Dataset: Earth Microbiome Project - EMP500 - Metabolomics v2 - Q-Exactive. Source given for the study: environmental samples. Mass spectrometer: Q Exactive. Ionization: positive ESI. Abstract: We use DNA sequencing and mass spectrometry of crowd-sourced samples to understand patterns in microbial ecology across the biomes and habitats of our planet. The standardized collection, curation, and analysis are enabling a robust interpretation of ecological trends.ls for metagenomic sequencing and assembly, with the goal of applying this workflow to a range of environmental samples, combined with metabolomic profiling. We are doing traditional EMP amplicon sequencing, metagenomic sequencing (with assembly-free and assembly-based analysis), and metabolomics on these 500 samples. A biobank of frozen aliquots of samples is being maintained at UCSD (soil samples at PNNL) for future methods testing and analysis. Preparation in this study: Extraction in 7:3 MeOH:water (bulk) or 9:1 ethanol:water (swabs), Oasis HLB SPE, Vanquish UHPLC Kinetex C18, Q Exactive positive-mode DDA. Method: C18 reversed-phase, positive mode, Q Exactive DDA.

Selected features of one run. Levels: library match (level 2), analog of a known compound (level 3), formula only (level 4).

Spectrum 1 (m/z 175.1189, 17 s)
peak 60.0561 I=0.71
peak 70.0654 I=1.00 (C4H8N+)
peak 72.0811 I=0.07 (C4H10N+)
peak 112.0869 I=0.08 (C5H10N3+ (CH5NO2 lost))
peak 115.0865 I=0.02 (C5H11N2O+ (CH4N2O lost))
peak 116.0706 I=0.66 (C5H10NO2+ (CH5N3 lost))
peak 130.0974 I=0.25 (C5H12N3O+ (CH3NO lost))
peak 157.1084 I=0.04 (C6H13N4O+ (H2O lost))
peak 158.0924 I=0.22 (C6H12N3O2+ (NH3 lost))
peak 175.1189 I=0.76 (C6H15N4O2+ (precursor))
Identity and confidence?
Neutral formula C6H14N4O2 ([M+H]+); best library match Arginine, SMILES NC(N)=NCCCC(N)C(=O)O. Isomers are not excluded.

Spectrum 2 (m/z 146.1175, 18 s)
peak 55.0548 I=0.06 (C4H7+ (C3H9NO2 lost))
peak 60.0812 I=1.00 (C3H10N+ (C4H6O2 lost))
peak 69.0702 I=0.52 (C5H9+ (C2H7NO2 lost))
peak 72.0811 I=0.06 (C4H10N+ (C3H6O2 lost))
peak 83.0492 I=0.04
peak 84.0809 I=0.23 (C5H10N+ (C2H6O2 lost))
peak 86.0966 I=0.05 (C5H12N+ (C2H4O2 lost))
peak 87.0441 I=0.15 (C4H7O2+ (C3H9N lost))
peak 87.0805 I=0.20 (C5H11O+ (C2H5NO lost))
peak 100.0244 I=0.05
peak 101.0597 I=0.24 (C5H9O2+ (C2H7N lost))
peak 113.9637 I=0.03
peak 128.0193 I=0.08
peak 128.1070 I=0.07 (C7H14NO+ (H2O lost))
peak 130.0863 I=0.05 (C6H12NO2+ (CH4 lost))
peak 146.1176 I=0.48 (C7H16NO2+ (precursor))
Best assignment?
The ion is C7H16NO2+.

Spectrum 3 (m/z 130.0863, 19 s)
peak 70.0654 I=0.13 (C4H8N+ (C2H4O2 lost))
peak 71.0494 I=0.04
peak 84.0445 I=0.31 (C4H6NO+ (C2H6O lost))
peak 84.0809 I=1.00 (C5H10N+ (CH2O2 lost))
peak 102.0219 I=0.04
peak 107.0008 I=0.04
peak 130.0863 I=0.37 (C6H12NO2+ (precursor))
Identity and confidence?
The ion is C6H12NO2+. Class: Carboxylic acids and derivatives.

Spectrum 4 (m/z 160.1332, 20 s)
peak 55.0547 I=0.10 (C4H7+)
peak 59.0496 I=0.02
peak 60.0812 I=0.28 (C3H10N+)
peak 83.0492 I=0.06 (C5H7O+ (C3H11NO lost))
peak 101.0597 I=0.48 (C5H9O2+ (C3H9N lost))
peak 160.1332 I=1.00 (C8H18NO2+ (precursor))
What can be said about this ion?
The ion is C8H18NO2+.

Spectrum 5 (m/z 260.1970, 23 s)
peak 84.0809 I=1.00 (C5H10N+)
peak 86.0965 I=0.20 (C5H12N+)
peak 101.1073 I=0.05 (C5H13N2+)
peak 129.1022 I=0.36 (C6H13N2O+)
peak 130.0863 I=0.20 (C6H12NO2+)
peak 147.0763 I=0.02 (C5H11N2O3+)
peak 147.1127 I=0.34
peak 197.1651 I=0.02 (C11H21N2O+ (CH5NO2 lost))
peak 242.1860 I=0.03 (C12H24N3O2+ (H2O lost))
peak 243.1704 I=0.11 (C12H23N2O3+ (NH3 lost))
peak 260.1969 I=0.27 (C12H26N3O3+ (precursor))
Annotation?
Putatively H-Lys-Leu-OH (C12H25N3O3, [M+H]+): CC(C)CC(NC(=O)C(N)CCCCN)C(=O)O The isomer isoleucyl-lysine (CCC(C)C(N)C(=O)NC(CCCCN)C(=O)O) fits about as well.

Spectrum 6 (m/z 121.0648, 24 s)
peak 53.0391 I=0.03 (C4H5+ (C4H4O lost))
peak 77.0387 I=0.01
peak 84.9598 I=0.05
peak 91.0542 I=0.29 (C7H7+ (CH2O lost))
peak 93.0699 I=0.46 (C7H9+ (CO lost))
peak 95.0491 I=0.16 (C6H7O+ (C2H2 lost))
peak 97.0076 I=0.02
peak 103.0542 I=0.40 (C8H7+ (H2O lost))
peak 105.0448 I=0.04
peak 121.0648 I=1.00 (C8H9O+ (precursor))
Annotation?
The ion is C8H9O+.

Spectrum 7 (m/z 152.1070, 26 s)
peak 107.0492 I=0.59 (C7H7O+ (C2H7N lost))
peak 107.0855 I=0.03 (C8H11+ (CH3NO lost))
peak 110.0349 I=0.18
peak 111.9683 I=0.04
peak 121.0648 I=0.26 (C8H9O+ (CH5N lost))
peak 124.1121 I=0.43 (C8H14N+ (CO lost))
peak 128.0452 I=0.15
peak 128.9863 I=0.05
peak 134.0463 I=0.03
peak 134.0602 I=0.07
peak 135.0301 I=0.15
peak 135.0802 I=0.18 (C9H11O+ (NH3 lost))
peak 152.1070 I=1.00 (C9H14NO+ (precursor))
Identity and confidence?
Ion C9H14NO+, likely [M+H]+ of C9H13NO; structure open.
Possible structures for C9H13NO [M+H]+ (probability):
- 4-(3-aminopropyl)phenol, NCCCc1ccc(O)cc1: 0.21
- 4-Hydroxyamphetamine, CC(N)Cc1ccc(O)cc1: 0.07
- Gepefrine, CC(N)Cc1cccc(O)c1: 0.06
- other: 0.66

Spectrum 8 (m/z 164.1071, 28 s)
peak 51.9559 I=0.02
peak 91.0542 I=0.05 (C7H7+ (C3H7NO lost))
peak 100.0245 I=0.05
peak 102.0382 I=0.02
peak 107.0493 I=0.04 (C7H7O+ (C3H7N lost))
peak 119.0854 I=0.08 (C9H11+ (CH3NO lost))
peak 121.0648 I=0.05 (C8H9O+ (C2H5N lost))
peak 122.0597 I=0.02
peak 123.0441 I=0.05
peak 135.0803 I=0.10 (C9H11O+ (CH3N lost))
peak 147.0803 I=0.68 (C10H11O+ (NH3 lost))
peak 159.9443 I=0.02
peak 164.1070 I=1.00 (C10H14NO+ (precursor))
Identity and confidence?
The ion is C10H14NO+.

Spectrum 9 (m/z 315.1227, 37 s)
peak 123.0439 I=1.00 (C7H7O2+)
peak 137.0593 I=0.16 (C8H9O2+)
peak 149.0599 I=0.11 (C9H9O2+)
peak 161.0596 I=0.09 (C10H9O2+)
peak 171.8057 I=0.02
peak 173.0602 I=0.04 (C11H9O2+)
peak 175.0749 I=0.11 (C11H11O2+)
peak 177.0547 I=0.04
peak 177.0916 I=0.02
peak 187.0754 I=0.10 (C12H11O2+)
peak 205.0865 I=0.03
peak 243.0645 I=0.03
peak 251.0706 I=0.03
peak 264.0784 I=0.03
peak 279.1018 I=0.11 (C18H15O3+ (2 H2O lost))
peak 285.1116 I=0.06 (C17H17O4+ (CH2O lost))
peak 297.1118 I=0.49 (C18H17O4+ (H2O lost))
peak 315.1212 I=0.05 (C18H19O5+ (precursor))
Which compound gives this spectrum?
Ion C18H19O5+, likely [M+H]+ of C18H18O5; structure open.

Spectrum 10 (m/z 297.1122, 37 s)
peak 63.9514 I=0.05
peak 123.0439 I=1.00 (C7H7O2+)
peak 137.0596 I=0.22 (C8H9O2+)
peak 149.0596 I=0.17 (C9H9O2+)
peak 155.9024 I=0.05
peak 161.0593 I=0.07 (C10H9O2+)
peak 173.0600 I=0.09 (C11H9O2+)
peak 187.0748 I=0.22 (C12H11O2+)
peak 227.1068 I=0.07 (C15H15O2+ (C3H2O2 lost))
peak 247.2051 I=0.06
peak 264.0784 I=0.10
peak 268.0722 I=0.06
peak 279.1024 I=0.13 (C18H15O3+ (H2O lost))
peak 297.1103 I=0.67 (C18H17O4+ (precursor))
What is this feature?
The ion is C18H17O4+.

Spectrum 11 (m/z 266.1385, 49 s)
peak 52.9754 I=0.05
peak 64.9405 I=0.05
peak 163.0382 I=0.12 (C9H7O3+)
peak 207.0651 I=1.00 (C11H11O4+ (C3H9N lost))
peak 213.2061 I=0.07
peak 266.1381 I=0.13 (C14H20NO4+ (precursor))
What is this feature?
The ion is C14H20NO4+.

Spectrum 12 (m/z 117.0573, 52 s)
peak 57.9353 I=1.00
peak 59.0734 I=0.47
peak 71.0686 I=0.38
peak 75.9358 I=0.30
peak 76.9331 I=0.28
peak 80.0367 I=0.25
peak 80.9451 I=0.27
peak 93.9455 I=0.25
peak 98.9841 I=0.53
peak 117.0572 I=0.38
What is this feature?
No annotation.

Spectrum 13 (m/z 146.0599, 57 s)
peak 59.9722 I=0.04
peak 72.0811 I=0.15
peak 86.0967 I=0.08
peak 91.0542 I=0.06 (C7H7+ (C2HNO lost))
peak 112.1124 I=0.09
peak 118.0650 I=1.00 (C8H8N+ (CO lost))
peak 122.0190 I=0.16
peak 123.0225 I=0.12
peak 146.0599 I=0.63 (C9H8NO+ (precursor))
Which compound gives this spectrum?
The ion is C9H8NO+.

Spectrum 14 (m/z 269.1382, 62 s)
peak 55.0183 I=0.39 (C3H3O+)
peak 69.0338 I=0.16 (C4H5O+)
peak 71.0495 I=0.20 (C4H7O+)
peak 79.0544 I=0.20 (C6H7+)
peak 81.0700 I=0.35 (C6H9+)
peak 95.0491 I=0.27 (C6H7O+)
peak 109.0648 I=0.99 (C7H9O+)
peak 111.0439 I=0.53 (C6H7O2+)
peak 125.0595 I=0.29 (C7H9O2+)
peak 137.0595 I=0.77 (C8H9O2+)
peak 147.0805 I=0.38 (C10H11O+)
peak 153.0908 I=0.20 (C9H13O2+)
peak 189.0906 I=0.16 (C12H13O2+ (C2H8O3 lost))
peak 207.1013 I=1.00 (C12H15O3+ (C2H6O2 lost))
peak 225.1118 I=0.15 (C12H17O4+ (C2H4O lost))
peak 233.1179 I=0.18 (C14H17O3+ (2 H2O lost))
peak 251.1285 I=0.23 (C14H19O4+ (H2O lost))
peak 269.1385 I=0.17 (C14H21O5+ (precursor))
Which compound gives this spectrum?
The ion is C14H21O5+.

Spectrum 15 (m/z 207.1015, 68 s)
peak 55.0183 I=0.71 (C3H3O+)
peak 72.0809 I=0.18
peak 79.0543 I=0.17 (C6H7+)
peak 81.0699 I=0.34 (C6H9+)
peak 85.0285 I=0.15 (C4H5O2+)
peak 99.0439 I=0.14 (C5H7O2+)
peak 106.1253 I=0.13
peak 109.0646 I=0.62 (C7H9O+ (C5H6O2 lost))
peak 111.0440 I=0.29 (C6H7O2+ (C6H8O lost))
peak 137.0596 I=0.71 (C8H9O2+ (C4H6O lost))
peak 153.0906 I=0.16 (C9H13O2+ (C3H2O lost))
peak 163.0386 I=1.00 (C9H7O3+ (C3H8 lost))
peak 190.1223 I=0.89
peak 207.1020 I=0.36 (C12H15O3+ (precursor))
What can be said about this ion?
The ion is C12H15O3+.

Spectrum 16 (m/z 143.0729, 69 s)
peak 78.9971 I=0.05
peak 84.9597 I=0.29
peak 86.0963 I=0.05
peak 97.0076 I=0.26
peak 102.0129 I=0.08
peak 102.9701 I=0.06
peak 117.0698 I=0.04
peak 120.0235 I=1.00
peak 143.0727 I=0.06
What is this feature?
Unknown.

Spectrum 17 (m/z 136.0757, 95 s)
peak 55.9349 I=0.04
peak 76.9329 I=0.03
peak 91.0542 I=1.00 (C7H7+ (CH3NO lost))
peak 117.9594 I=0.04
peak 136.0754 I=0.24 (C8H10NO+ (precursor))
What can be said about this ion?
The ion is C8H10NO+.

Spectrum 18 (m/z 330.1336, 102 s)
peak 119.0207 I=0.02
peak 123.0440 I=0.13 (C7H7O2+)
peak 149.0591 I=0.03 (C9H9O2+)
peak 151.0392 I=0.03 (C8H7O3+)
peak 161.0595 I=0.03 (C10H9O2+)
peak 195.1230 I=0.02
peak 235.0753 I=0.13 (C16H11O2+ (C2H9NO3 lost))
peak 253.0877 I=0.02
peak 263.0700 I=0.58 (C17H11O3+ (CH9NO2 lost))
peak 271.0959 I=0.08 (C16H15O4+ (C2H5NO lost))
peak 281.0806 I=0.25 (C17H13O4+ (CH7NO lost))
peak 299.0914 I=0.33 (C17H15O5+ (CH5N lost))
peak 304.3618 I=0.02
peak 312.1229 I=0.05 (C18H18NO4+ (H2O lost))
peak 330.1333 I=1.00 (C18H20NO5+ (precursor))
Best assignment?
The ion is C18H20NO5+.

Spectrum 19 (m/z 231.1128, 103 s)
peak 144.0807 I=1.00 (C10H10N+ (C3H5NO2 lost))
peak 146.0962 I=0.44 (C10H12N+ (C3H3NO2 lost))
peak 158.0965 I=0.15 (C11H12N+ (C2H3NO2 lost))
peak 170.0966 I=0.10 (C12H12N+ (CH3NO2 lost))
peak 185.1070 I=0.23 (C12H13N2+ (CH2O2 lost))
peak 187.1230 I=0.08 (C12H15N2+ (CO2 lost))
peak 231.1135 I=0.32 (C13H15N2O2+ (precursor))
Best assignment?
Ion C13H15N2O2+, likely [M+H]+ of C13H14N2O2; structure open.

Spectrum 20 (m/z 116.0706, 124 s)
peak 56.9652 I=0.33
peak 57.9353 I=0.05
peak 70.0654 I=1.00 (C4H8N+ pyrrolinium (proline/pyrrolidine immonium))
peak 72.9374 I=0.13
peak 74.0966 I=0.03
peak 74.9379 I=0.29
peak 90.9476 I=0.03
peak 92.9480 I=0.12
peak 98.0965 I=0.03
peak 116.0707 I=0.25 (C5H10NO2+ (precursor))
What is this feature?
[M+H]+ of C5H9NO2: Proline, O=C(O)C1CCCN1.
Possible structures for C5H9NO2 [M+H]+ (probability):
- Proline, O=C(O)C1CCCN1: 0.91
- other: 0.09

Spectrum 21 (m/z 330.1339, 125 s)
peak 58.0656 I=1.00 (C3H8N+)
peak 107.0490 I=0.26 (C7H7O+)
peak 120.0808 I=0.06 (C8H10N+)
peak 121.0648 I=0.08 (C8H9O+)
peak 123.0437 I=0.05 (C7H7O2+)
peak 145.0648 I=0.05 (C10H9O+)
peak 151.0395 I=0.06 (C8H7O3+)
peak 153.0544 I=0.06 (C8H9O3+)
peak 159.0435 I=0.09 (C10H7O2+)
peak 191.0696 I=0.07 (C11H11O3+)
peak 235.0755 I=0.10 (C16H11O2+ (C2H9NO3 lost))
peak 253.0847 I=0.11
peak 263.0701 I=0.31 (C17H11O3+ (CH9NO2 lost))
peak 281.0815 I=0.23 (C17H13O4+ (CH7NO lost))
peak 285.1120 I=0.12 (C17H17O4+ (CH3NO lost))
peak 287.1267 I=0.08 (C17H19O4+ (HNCO lost))
peak 299.0918 I=0.20 (C17H15O5+ (CH5N lost))
peak 330.1330 I=0.50 (C18H20NO5+ (precursor))
Which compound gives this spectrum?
Ion C18H20NO5+, likely [M+H]+ of C18H19NO5; structure open.

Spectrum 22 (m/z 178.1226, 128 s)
peak 53.9162 I=0.06
peak 55.9217 I=0.05
peak 58.0655 I=0.24 (C3H8N+)
peak 91.0541 I=0.14 (C7H7+ (C4H9NO lost))
peak 119.0490 I=0.59 (C8H7O+ (C3H9N lost))
peak 178.1224 I=1.00 (C11H16NO+ (precursor))
Best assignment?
The ion is C11H16NO+.
Possible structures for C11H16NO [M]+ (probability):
- (3-formylphenyl)methyl-trimethylazanium, C[N+](C)(C)Cc1cccc(C=O)c1: 0.34
- (2-formylphenyl)methyl-trimethylazanium, C[N+](C)(C)Cc1ccccc1C=O: 0.27
- trimethyl(phenacyl)azanium, C[N+](C)(C)CC(=O)c1ccccc1: 0.16
- (4-formylphenyl)methyl-trimethylazanium, C[N+](C)(C)Cc1ccc(C=O)cc1: 0.04
- other: 0.19

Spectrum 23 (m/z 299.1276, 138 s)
peak 107.0490 I=0.14 (C7H7O+)
peak 123.0440 I=1.00 (C7H7O2+)
peak 133.0645 I=0.07 (C9H9O+)
peak 137.0597 I=0.10 (C8H9O2+)
peak 145.0649 I=0.09 (C10H9O+)
peak 149.0596 I=0.07 (C9H9O2+)
peak 159.0803 I=0.03
peak 171.0800 I=0.10 (C12H11O+)
peak 248.2054 I=0.03
peak 253.0832 I=0.04
peak 266.0921 I=0.04
peak 281.1173 I=0.19 (C18H17O3+ (H2O lost))
Best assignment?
Ion C18H19O4+, likely [M+H]+ of C18H18O4; structure open.
Possible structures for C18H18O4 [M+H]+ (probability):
- Enterolactone, O=C1OCC(Cc2cccc(O)c2)C1Cc1cccc(O)c1: 0.20
- other: 0.80

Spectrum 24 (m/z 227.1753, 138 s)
peak 86.0963 I=0.30 (C5H12N+)
peak 183.1493 I=0.13 (C10H19N2O+ (C2H4O lost))
peak 227.1753 I=1.00 (C12H23N2O2+ (precursor))
What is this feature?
The ion is C12H23N2O2+. This ion alone may not settle the call.

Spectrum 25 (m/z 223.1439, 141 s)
peak 81.0700 I=0.12 (C6H9+)
peak 98.0599 I=0.20 (C5H8NO+)
peak 110.0957 I=0.06 (C7H12N+)
peak 138.0912 I=1.00 (C8H12NO+ (C4H7NO lost))
peak 168.2151 I=0.05
peak 223.1448 I=0.08 (C12H19N2O2+ (precursor))
What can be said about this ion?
The ion is C12H19N2O2+.

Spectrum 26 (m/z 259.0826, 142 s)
peak 170.0712 I=0.03 (C10H8N3+ (C2H3NO3 lost))
peak 188.0817 I=0.14 (C10H10N3O+ (C2HNO2 lost))
peak 190.0964 I=0.01
peak 206.0923 I=0.01
peak 214.0603 I=0.02 (C11H8N3O2+ (CH3NO lost))
peak 215.0561 I=0.01 (C10H7N4O2+ (C2H4O lost))
peak 216.0773 I=0.02 (C11H10N3O2+ (HNCO lost))
peak 232.0715 I=0.14 (C11H10N3O3+ (HCN lost))
peak 234.0877 I=0.01
peak 241.0715 I=0.01 (C12H9N4O2+ (H2O lost))
peak 259.0824 I=1.00 (C12H11N4O3+ (precursor))
Best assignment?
Ion C12H11N4O3+, likely [M+H]+ of C12H10N4O3; structure open.
Possible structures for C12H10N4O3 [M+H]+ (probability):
- 8-methoxy-7-methyl-1H-benzo[g]pteridine-2,4-dione, COc1cc2nc3[nH]c(=O)[nH]c(=O)c3nc2cc1C: 0.10
- 11-hydroxylumichrome, Cc1cc2nc3[nH]c(=O)[nH]c(=O)c3nc2cc1CO: 0.07
- other: 0.83

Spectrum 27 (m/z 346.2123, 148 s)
peak 84.0811 I=0.07 (C5H10N+)
peak 122.0962 I=0.07 (C8H12N+)
peak 124.0752 I=0.37 (C7H10NO+)
peak 126.0913 I=0.36 (C7H12NO+)
peak 130.9644 I=0.07
peak 131.0215 I=0.07
peak 138.0915 I=0.11 (C8H12NO+)
peak 148.1118 I=0.08 (C10H14N+)
peak 150.0911 I=0.41 (C9H12NO+)
peak 152.1068 I=0.88 (C9H14NO+)
peak 176.1068 I=1.00 (C11H14NO+)
peak 178.1223 I=0.31 (C11H16NO+)
peak 261.1593 I=0.43 (C15H21N2O2+ (C4H7NO lost))
Annotation?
Ion formula probably C19H28N3O3+.

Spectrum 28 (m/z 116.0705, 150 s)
peak 56.9652 I=0.27
peak 57.9351 I=0.02
peak 70.0654 I=1.00 (C4H8N+ pyrrolinium (proline/pyrrolidine immonium))
peak 72.9374 I=0.05
peak 74.0966 I=0.02
peak 74.9380 I=0.14
peak 92.9479 I=0.08
peak 98.0965 I=0.05
peak 116.0704 I=0.24 (C5H10NO2+ (precursor))
Best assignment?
[M+H]+ of C5H9NO2: Proline, O=C(O)C1CCCN1. Class: Carboxylic acids and derivatives.
Possible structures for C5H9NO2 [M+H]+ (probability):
- Proline, O=C(O)C1CCCN1: 0.91
- other: 0.09

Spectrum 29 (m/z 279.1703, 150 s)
peak 86.0965 I=0.09 (C5H12N+)
peak 92.0494 I=0.05 (C6H6N+)
peak 108.0444 I=0.11 (C6H6NO+)
peak 120.0807 I=1.00 (C8H10N+)
peak 122.0713 I=0.02
peak 124.0869 I=0.26
peak 132.1018 I=0.03
peak 156.0113 I=0.21
peak 204.0437 I=0.42
peak 213.1137 I=0.04
peak 279.1708 I=0.03 (C15H23N2O3+ (precursor))
What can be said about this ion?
Ion C15H23N2O3+, likely [M+H]+ of C15H22N2O3; structure open.
Possible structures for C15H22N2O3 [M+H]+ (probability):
- H-Phe-Leu-OH, CC(C)CC(NC(=O)C(N)Cc1ccccc1)C(=O)O: 0.06
- Phenylalanylisoleucine, CCC(C)C(NC(=O)C(N)Cc1ccccc1)C(=O)O: 0.04
- other: 0.90
